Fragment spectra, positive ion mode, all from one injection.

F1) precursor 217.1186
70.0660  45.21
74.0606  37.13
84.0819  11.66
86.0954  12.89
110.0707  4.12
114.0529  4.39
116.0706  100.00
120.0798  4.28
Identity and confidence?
C9H16N2O4, seen as [M+H]+. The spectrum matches H-thr-pro-oh, OC(C)C(N)C(=O)N1CCCC1C(=O)O (MSI level 2). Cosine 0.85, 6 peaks. tR 0.4 min.
Peaks: 116.0706: C5H10NO2+ (loss of C4H7NO2); 84.0819: C5H10N+ (loss of C4H7NO4); 74.0606: C3H8NO+ (loss of C6H9NO3); 70.0660: C4H8N+ pyrrolinium (proline/pyrrolidine immonium)

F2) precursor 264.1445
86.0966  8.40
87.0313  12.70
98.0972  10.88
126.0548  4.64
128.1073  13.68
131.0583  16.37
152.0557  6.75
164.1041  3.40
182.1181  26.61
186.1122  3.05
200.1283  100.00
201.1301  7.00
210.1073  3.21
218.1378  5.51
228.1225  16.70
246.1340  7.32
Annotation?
Level 3: related to the [M+H]+ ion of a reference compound, CC(C)(C)C(N)C(=O)OCC(=O)C(O)C(O)C(O)CO, with -CH2O (-30.0106 Da). Ion C11H22NO6+, neutral C11H21NO6. The formula is firmer than the structure. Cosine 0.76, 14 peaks. tR 0.6 min.
Peaks: 246.1340: C11H20NO5+ (loss of H2O); 200.1283: C10H18NO3+ (loss of CH2O2 + H2O); 182.1181: C10H16NO2+ (loss of CH6O4); 128.1073: C7H14NO+ (loss of C4H8O5); 126.0548: C6H8NO2+ (loss of C5H14O4); 98.0972: C6H12N+ (loss of C5H10O6); 86.0966: C5H12N+ (loss of C6H10O6)

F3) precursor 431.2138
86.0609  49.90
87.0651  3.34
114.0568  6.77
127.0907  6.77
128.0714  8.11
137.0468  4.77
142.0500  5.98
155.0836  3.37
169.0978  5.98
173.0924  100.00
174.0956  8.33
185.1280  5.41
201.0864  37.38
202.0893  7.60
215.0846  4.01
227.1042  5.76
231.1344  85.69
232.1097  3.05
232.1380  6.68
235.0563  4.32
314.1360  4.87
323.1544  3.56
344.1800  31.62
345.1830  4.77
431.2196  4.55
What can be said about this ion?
Likely formula C18H30N4O8 ([M+H]+, ion C18H31N4O8+). Estimated probability 0.98. tR 0.6 min.
Structure candidates for C18H30N4O8 [M+H]+, most likely first: CC(C)C(NC(=O)C1CC(O)CN1C(=O)C1CC(O)CN1C(=O)C(N)CO)C(=O)O (in silico): 20%; other: 80%
Peaks: 431.2196: C18H31N4O8+ (precursor); 314.1360: C13H20N3O6+ (loss of C5H11NO2); 235.0563: C7H11N2O7+ (loss of C11H20N2O); 231.1344: C10H19N2O4+; 227.1042: C10H15N2O4+; 173.0924: C7H13N2O3+; 169.0978: C8H13N2O2+; 142.0500: C6H8NO3+; 137.0468: C5H5N4O+; 128.0714: C6H10NO2+; 86.0609: C4H8NO+

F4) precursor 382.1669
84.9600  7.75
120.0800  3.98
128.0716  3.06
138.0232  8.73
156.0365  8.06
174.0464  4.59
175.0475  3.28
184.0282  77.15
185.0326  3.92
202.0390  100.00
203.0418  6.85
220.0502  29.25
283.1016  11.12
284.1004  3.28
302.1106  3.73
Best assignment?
Unassigned. tR 0.8 min.

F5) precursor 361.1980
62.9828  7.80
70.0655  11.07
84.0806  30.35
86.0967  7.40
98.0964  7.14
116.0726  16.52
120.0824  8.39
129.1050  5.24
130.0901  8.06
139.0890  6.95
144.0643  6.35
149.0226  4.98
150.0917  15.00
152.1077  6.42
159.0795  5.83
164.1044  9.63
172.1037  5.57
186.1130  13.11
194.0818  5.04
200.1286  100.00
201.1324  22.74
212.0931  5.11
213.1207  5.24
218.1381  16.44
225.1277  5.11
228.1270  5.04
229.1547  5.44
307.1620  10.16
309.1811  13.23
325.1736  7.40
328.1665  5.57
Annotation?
Ion formula C16H29N2O7+; adduct and structure open. Estimated probability 0.93. tR 2.6 min.
Peaks: 229.1547: C11H21N2O3+ (loss of C5H8O4); 212.0931: C10H14NO4+ (loss of C6H15NO3); 200.1286: C10H18NO3+ (loss of C6H11NO4); 194.0818: C10H12NO3+ (loss of C6H17NO4); 186.1130: C9H16NO3+ (loss of C7H13NO4); 152.1077: C9H14NO+; 150.0917: C9H12NO+; 98.0964: C6H12N+; 86.0967: C5H12N+; 84.0806: C5H10N+; 70.0655: C4H8N+

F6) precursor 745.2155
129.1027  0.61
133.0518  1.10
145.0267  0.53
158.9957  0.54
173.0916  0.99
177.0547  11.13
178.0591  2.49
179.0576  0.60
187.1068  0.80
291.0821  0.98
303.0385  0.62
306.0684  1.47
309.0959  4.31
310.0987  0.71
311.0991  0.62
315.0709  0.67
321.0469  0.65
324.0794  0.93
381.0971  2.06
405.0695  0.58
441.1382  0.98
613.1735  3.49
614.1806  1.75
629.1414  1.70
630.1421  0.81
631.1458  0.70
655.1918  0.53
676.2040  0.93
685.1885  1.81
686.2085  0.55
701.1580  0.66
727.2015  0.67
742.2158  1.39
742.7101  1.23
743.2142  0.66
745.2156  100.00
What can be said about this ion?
Ion C38H30FN8O8+; neutral C38H29FN8O8, RDBE 28; structure open. tR 3.0 min.
Peaks: 745.2156: C38H30FN8O8+ (precursor); 701.1580: C35H22FN8O8+ (loss of C3H8); 685.1885: C37H26FN6O7+ (loss of CH4N2O); 441.1382: C25H18FN4O3+; 324.0794: C17H11FN3O3+; 315.0709: C6H12FN6O8+; 177.0547: C10H9O3+; 129.1027: C6H13N2O+

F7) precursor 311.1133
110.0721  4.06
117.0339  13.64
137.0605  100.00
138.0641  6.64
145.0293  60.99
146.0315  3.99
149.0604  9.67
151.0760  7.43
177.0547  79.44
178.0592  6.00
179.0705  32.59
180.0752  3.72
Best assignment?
Ion formula C15H19O7+; adduct and structure open. Estimated probability 0.96. tR 3.1 min.
Peaks: 179.0705: C10H11O3+ (loss of C5H8O4); 177.0547: C10H9O3+ (loss of C5H10O4); 151.0760: C9H11O2+ (loss of C6H8O5); 149.0604: C9H9O2+ (loss of C6H10O5); 145.0293: C9H5O2+ (loss of C6H14O5); 137.0605: C8H9O2+ (loss of C7H10O5); 117.0339: C8H5O+ (loss of C7H14O6)

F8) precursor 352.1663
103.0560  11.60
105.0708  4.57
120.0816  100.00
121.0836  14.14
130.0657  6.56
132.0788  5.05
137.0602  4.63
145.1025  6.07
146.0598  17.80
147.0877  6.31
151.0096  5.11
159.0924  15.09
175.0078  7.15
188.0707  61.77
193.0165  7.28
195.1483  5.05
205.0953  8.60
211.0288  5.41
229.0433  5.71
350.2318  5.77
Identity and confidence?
H-phe-trp-oh, NC(Cc1ccccc1)C(=O)NC(Cc1c[nH]c2ccccc12)C(=O)O or a close isomer (C20H21N3O3, [M+H]+). Estimated probability 0.95. tR 3.5 min.
Structure candidates for C20H21N3O3 [M+H]+, most likely first: H-phe-trp-oh, NC(Cc1ccccc1)C(=O)NC(Cc1c[nH]c2ccccc12)C(=O)O: 95%; other: 5%
Peaks: 188.0707: C11H10NO2+ (loss of C9H12N2O); 159.0924: C10H11N2+ (loss of C10H11NO3); 146.0598: C9H8NO+; 145.1025: C11H13+; 137.0602: C8H9O2+; 130.0657: C9H8N+; 120.0816: C8H10N+; 105.0708: C8H9+

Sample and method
Source: Acinonyx jubatus
Instrument: maXis
Study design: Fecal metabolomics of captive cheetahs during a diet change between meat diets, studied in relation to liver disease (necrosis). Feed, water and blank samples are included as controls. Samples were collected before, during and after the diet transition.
This injection: health: healthy; time: DAY 24; material: feces; method: C18 positive ESI maXis
Dataset: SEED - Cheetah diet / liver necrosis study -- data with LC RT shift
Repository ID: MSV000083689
